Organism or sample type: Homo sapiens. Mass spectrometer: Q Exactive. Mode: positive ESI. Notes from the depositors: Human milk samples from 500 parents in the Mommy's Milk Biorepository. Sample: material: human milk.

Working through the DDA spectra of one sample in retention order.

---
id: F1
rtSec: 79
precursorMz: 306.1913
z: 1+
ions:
  70.0655: 5  # C4H8N+
  74.0968: 16  # C4H12N+
  79.0544: 6  # C6H7+
  81.0701: 6  # C6H9+
  94.8843: 5
  95.0856: 7  # C7H11+
  97.0649: 5  # C6H9O+
  97.1013: 6  # C7H13+
  107.0857: 16  # C8H11+ loss of C6H17NO6
  116.1070: 5  # C6H14NO+ loss of C8H14O5
  123.0805: 7  # C8H11O+ loss of C6H17NO5
  123.1170: 7  # C9H15+ loss of C5H13NO6
  125.0963: 13  # C8H13O+ loss of C6H15NO5
  135.0806: 20  # C9H11O+ loss of C5H17NO5
  139.0754: 9  # C8H11O2+ loss of C6H17NO4
  142.1228: 12  # C8H16NO+ loss of C6H12O5
  151.0754: 10  # C9H11O2+ loss of C5H17NO4
  152.1070: 6  # C9H14NO+ loss of C5H14O5
  153.0910: 18  # C9H13O2+ loss of C5H15NO4
  169.0865: 5
  170.1176: 100  # C9H16NO2+ loss of C5H12O4
  171.1018: 6  # C9H15O3+ loss of C5H13NO3
  189.0758: 6  # C8H13O5+ loss of C6H15NO
  189.1121: 14  # C9H17O4+ loss of C5H11NO2
  202.1073: 25  # C9H16NO4+ loss of C5H12O2
  216.1230: 7  # C10H18NO4+ loss of C4H10O2
  243.1229: 12  # C12H19O5+ loss of C2H9NO
  244.1545: 67  # C12H22NO4+ loss of C2H6O2
-> The ion is C14H28NO6+. Confidence 0.93.

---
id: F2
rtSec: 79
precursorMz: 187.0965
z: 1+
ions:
  71.0495: 4  # C4H7O+ loss of C5H8O3
  72.0447: 5
  79.0545: 14  # C6H7+ loss of C3H8O4
  81.0701: 28  # C6H9+ loss of C3H6O4
  83.0857: 5  # C6H11+ loss of C3H4O4
  93.0700: 7  # C7H9+ loss of C2H6O4
  95.0856: 37  # C7H11+ loss of C2H4O4
  105.0700: 12  # C8H9+ loss of CH6O4
  109.0649: 7  # C7H9O+ loss of C2H6O3
  111.0805: 16  # C7H11O+ loss of C2H4O3
  123.0805: 100  # C8H11O+ loss of CH2O2 + H2O
  124.0839: 8
  125.0962: 15  # C8H13O+ loss of CH2O3
  128.1434: 7
  141.0910: 15  # C8H13O2+ loss of CH2O2
  142.1228: 17
  151.0755: 25  # C9H11O2+ loss of 2 H2O
  153.0911: 10
  169.0860: 12  # C9H13O3+ loss of H2O
  170.1176: 33
  171.1017: 5
  187.0966: 8  # C9H15O4+ (precursor)
-> The ion is C9H15O4+. Confidence 1.00.

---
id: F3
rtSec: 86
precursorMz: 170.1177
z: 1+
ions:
  55.0548: 43  # C4H7+ loss of C5H9NO2
  67.0547: 42  # C5H7+ loss of C4H9NO2
  79.0545: 39  # C6H7+ loss of C3H9NO2
  81.0701: 27  # C6H9+ loss of C3H7NO2
  83.0493: 24  # C5H7O+ loss of C4H9NO
  83.0857: 56  # C6H11+ loss of C3H5NO2
  84.9599: 32
  88.9527: 31
  93.0699: 26  # C7H9+ loss of C2H7NO2
  97.1013: 78  # C7H13+ loss of C2H3NO2
  98.0602: 30  # C5H8NO+ loss of C4H8O
  100.1121: 100  # C6H14N+ loss of C3H2O2
  107.0856: 89  # C8H11+ loss of CH5NO2
  109.1013: 25  # C8H13+ loss of CH3NO2
  124.1123: 50  # C8H14N+ loss of CH2O2
  125.0234: 23
  125.0962: 90  # C8H13O+ loss of CH3NO
  126.0549: 55  # C6H8NO2+ loss of C3H8
  127.0392: 46
  128.0706: 28  # C6H10NO2+ loss of C3H6
  130.9665: 35
  135.0805: 36  # C9H11O+ loss of H2O + NH3
  142.1228: 24  # C8H16NO+ loss of CO
  148.9771: 26
  151.0867: 23
  152.0709: 23
  153.0912: 25  # C9H13O2+ loss of NH3
  170.1178: 54  # C9H16NO2+ (precursor)
-> The ion is C9H16NO2+. Confidence 1.00.

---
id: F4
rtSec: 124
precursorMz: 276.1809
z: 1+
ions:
  57.9205: 6
  67.9886: 6
  111.0803: 17  # C7H11O+ loss of C6H15NO4
  113.9996: 7
  132.8212: 7
  139.0755: 33  # C8H11O2+ loss of C5H15NO3
  156.1385: 13  # C9H18NO+ loss of C4H8O4
  184.1333: 100  # C10H18NO2+ loss of C3H8O3
  202.0852: 7
  258.1702: 16  # C13H24NO4+ loss of H2O
-> Ion C13H26NO5+, likely [M+H]+ of C13H25NO5; structure open. Class: Fatty Acyls. Confidence 0.97.
Possible structures for C13H25NO5 [M+H]+ (probability): 0.19 CN(C)C(=O)CCCCCCC(=O)OCC(O)CO (in silico) | 0.81 something else

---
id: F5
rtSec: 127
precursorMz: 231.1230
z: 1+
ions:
  55.0548: 30  # C4H7+ loss of C7H12O5
  57.0340: 11  # C3H5O+ loss of C8H14O4
  63.0314: 5
  69.0703: 19  # C5H9+ loss of C6H10O5
  80.0498: 11
  81.0337: 7  # C5H5O+ loss of C6H14O4
  83.0857: 100  # C6H11+ loss of C5H8O5
  83.9972: 6
  93.0700: 11  # C7H9+ loss of C4H10O5
  95.0858: 7  # C7H11+ loss of C4H8O5
  99.0440: 8  # C5H7O2+ loss of C6H12O3
  108.0445: 9
  109.0648: 6  # C7H9O+ loss of C4H10O4
  111.0805: 42  # C7H11O+ loss of C4H8O4
  132.1525: 6
  139.0753: 13  # C8H11O2+ loss of C3H8O3
  157.0861: 33  # C8H13O3+ loss of C3H6O2
  175.0967: 45  # C8H15O4+ loss of C3H4O
  185.0712: 9
  208.9548: 7
  213.1122: 35  # C11H17O4+ loss of H2O
  215.0813: 14
  222.0502: 7
  231.1233: 34  # C11H19O5+ (precursor)
-> The ion is C11H19O5+. Confidence 1.00.

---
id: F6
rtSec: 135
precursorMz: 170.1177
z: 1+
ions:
  55.0548: 12  # C4H7+ loss of C5H9NO2
  67.0546: 10  # C5H7+ loss of C4H9NO2
  71.0495: 15  # C4H7O+ loss of C5H9NO
  72.0447: 11  # C3H6NO+ loss of C6H10O
  72.0811: 11  # C4H10N+ loss of C5H6O2
  79.0545: 10  # C6H7+ loss of C3H9NO2
  83.0857: 12  # C6H11+ loss of C3H5NO2
  88.9527: 24
  97.1013: 16  # C7H13+ loss of C2H3NO2
  98.0601: 9  # C5H8NO+ loss of C4H8O
  100.1121: 100  # C6H14N+ loss of C3H2O2
  107.0856: 30  # C8H11+ loss of CH5NO2
  109.0649: 10  # C7H9O+ loss of C2H7NO
  111.0442: 17  # C6H7O2+ loss of C3H9N
  111.0805: 10  # C7H11O+ loss of C2H5NO
  124.1123: 12  # C8H14N+ loss of CH2O2
  125.0235: 11
  125.0962: 20  # C8H13O+ loss of CH3NO
  125.1073: 9
  126.0552: 27  # C6H8NO2+ loss of C3H8
  127.0391: 19
  130.9664: 12
  142.1465: 24
  148.9772: 10
  151.0865: 10
  152.0707: 14
  153.0660: 11
  170.1176: 13  # C9H16NO2+ (precursor)
-> The ion is C9H16NO2+. Confidence 1.00.

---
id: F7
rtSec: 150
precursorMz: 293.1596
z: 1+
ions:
  51.0578: 4
  57.0704: 4  # C4H9+
  67.0546: 29  # C5H7+
  74.0968: 4
  79.0630: 4
  81.0702: 7  # C6H9+
  85.0649: 7  # C5H9O+
  90.9767: 16
  91.0541: 5  # C7H7+
  95.0857: 8  # C7H11+ loss of C6H14O7
  102.0914: 14
  107.0212: 5
  109.1013: 80  # C8H13+ loss of C5H12O7
  110.1044: 6
  119.0854: 7  # C9H11+ loss of C4H14O7
  122.9662: 5
  123.1172: 10  # C9H15+ loss of C4H10O7
  137.0962: 8  # C9H13O+ loss of C4H12O6
  155.1067: 60  # C9H15O2+ loss of C4H10O5
  156.1104: 6
  167.9354: 5
  173.1174: 100  # C9H17O3+ loss of C4H8O4
  174.1208: 11
  174.9679: 5
  202.1070: 8
  229.1439: 10  # C12H21O4+ loss of CH2O2 + H2O
  275.1497: 30  # C13H23O6+ loss of H2O
-> The ion is C13H25O7+. This ion alone may not settle the call. Confidence 0.97.

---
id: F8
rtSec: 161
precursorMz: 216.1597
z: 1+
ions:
  79.0544: 8  # C6H7+ loss of C5H15NO3
  80.0498: 12  # C5H6N+ loss of C6H16O3
  80.9481: 22
  81.0337: 60  # C5H5O+ loss of C6H17NO2
  81.0702: 8  # C6H9+ loss of C5H13NO3
  82.0371: 7
  94.0652: 10  # C6H8N+ loss of C5H14O3
  95.0857: 8  # C7H11+ loss of C4H11NO3
  107.0857: 7  # C8H11+ loss of C3H11NO3
  111.0442: 8  # C6H7O2+ loss of C5H15NO
  121.1012: 7  # C9H13+ loss of C2H9NO3
  123.0804: 6  # C8H11O+ loss of C3H11NO2
  124.1121: 24  # C8H14N+ loss of C3H8O3
  125.0962: 7  # C8H13O+ loss of C3H9NO2
  152.1072: 21  # C9H14NO+ loss of C2H8O2
  155.0705: 22
  160.0757: 8
  170.1178: 38  # C9H16NO2+ loss of C2H6O
  170.1538: 7  # C10H20NO+ loss of CH2O2
  171.1209: 7
  173.0811: 18
  175.0867: 16
  176.0705: 8
  188.0704: 13
  189.1024: 11
  198.1489: 100  # C11H20NO2+ loss of H2O
  199.0867: 11
  199.1525: 12
-> Ion formula probably C11H22NO3+. Confidence 0.86.

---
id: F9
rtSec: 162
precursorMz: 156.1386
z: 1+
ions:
  57.0704: 16  # C4H9+ loss of C5H9NO
  72.0811: 100  # C4H10N+ loss of C5H8O
  73.0844: 5
  78.9973: 4
  97.0078: 6
  106.9920: 21
  110.0602: 4
  111.0441: 5
  112.0757: 10  # C6H10NO+ loss of C3H8
  114.0551: 5
  125.0026: 18
  128.0707: 5
  138.0551: 4
-> The ion is C9H18NO+. May be an in-source fragment. Confidence 1.00.

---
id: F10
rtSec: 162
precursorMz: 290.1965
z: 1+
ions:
  72.0447: 11  # C3H6NO+
  107.0856: 12  # C8H11+ loss of C6H17NO5
  125.0962: 8  # C8H13O+ loss of C6H15NO4
  135.0805: 9  # C9H11O+ loss of C5H17NO4
  153.0911: 13  # C9H13O2+ loss of C5H15NO3
  170.1541: 18  # C10H20NO+ loss of C4H8O4
  198.1489: 100  # C11H20NO2+ loss of C3H8O3
  199.1523: 13
  216.1596: 6  # C11H22NO3+ loss of C3H6O2
  272.1858: 17  # C14H26NO4+ loss of H2O
-> Ion C14H28NO5+, likely [M+H]+ of C14H27NO5; structure open. Class: Fatty Acyls. Confidence 1.00.
Possible structures for C14H27NO5 [M+H]+ (probability): 0.12 CN(C)C(=O)CCCCCCCC(=O)OCC(O)CO (in silico) | 0.88 something else

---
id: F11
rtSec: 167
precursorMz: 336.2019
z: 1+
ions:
  74.0967: 45
  79.0545: 6  # C6H7+
  81.0702: 5  # C6H9+
  107.0856: 10  # C8H11+
  121.1013: 23  # C9H13+
  135.0805: 7  # C9H11O+
  135.1168: 10  # C10H15+
  139.1118: 12  # C9H15O+ loss of C6H15NO6
  145.1013: 11  # C11H13+ loss of C4H17NO7
  153.0911: 14  # C9H13O2+ loss of C6H17NO5
  163.1118: 25  # C11H15O+ loss of C4H15NO6
  164.1153: 6
  170.1543: 16  # C10H20NO+ loss of C5H10O6
  181.1223: 7  # C11H17O2+ loss of C4H13NO5
  191.1070: 8  # C12H15O2+ loss of C3H15NO5
  198.1490: 100  # C11H20NO2+ loss of C4H10O5
  199.1522: 19
  209.1174: 10  # C12H17O3+ loss of C3H13NO4
  216.1598: 18  # C11H22NO3+ loss of C4H8O4
  227.1278: 22  # C12H19O4+ loss of C3H11NO3
  245.1385: 57  # C12H21O5+ loss of C3H9NO2
  246.1421: 7
  265.1438: 9  # C15H21O4+ loss of H9NO3
  272.1859: 47  # C14H26NO4+ loss of CH2O2 + H2O
  273.1895: 15
  283.1544: 31  # C15H23O5+ loss of 2 H2O + NH3
  301.1647: 79  # C15H25O6+ loss of H2O + NH3
  302.1679: 11
-> The ion is C15H30NO7+. Confidence 0.92.

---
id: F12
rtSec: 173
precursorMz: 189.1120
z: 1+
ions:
  55.0548: 24  # C4H7+ loss of C5H10O4
  67.0547: 7  # C5H7+ loss of C4H10O4
  69.0338: 7  # C4H5O+ loss of C5H12O3
  69.0702: 6  # C5H9+ loss of C4H8O4
  79.0544: 8  # C6H7+ loss of C3H10O4
  81.0337: 5
  81.0700: 11  # C6H9+ loss of C3H8O4
  83.0857: 29  # C6H11+ loss of C3H6O4
  93.0698: 5  # C7H9+ loss of C2H8O4
  94.0652: 6
  97.1013: 100  # C7H13+ loss of C2H4O4
  98.1045: 8
  107.0856: 22  # C8H11+ loss of CH6O4
  109.1012: 6  # C8H13+ loss of CH4O4
  125.0962: 87  # C8H13O+ loss of CH2O2 + H2O
  126.0995: 10
  143.1067: 6  # C8H15O2+ loss of CH2O2
  153.0911: 5  # C9H13O2+ loss of 2 H2O
  171.1017: 10  # C9H15O3+ loss of H2O
  172.0970: 5
  189.1122: 25  # C9H17O4+ (precursor)
-> Level 2: Azelaic acid | C9H16O4 | [M+H]+ | O=C(O)CCCCCCCC(=O)O Shorthand FA 9:1;O2. Compound class: Lipids and lipid-like molecules / Fatty Acyls.
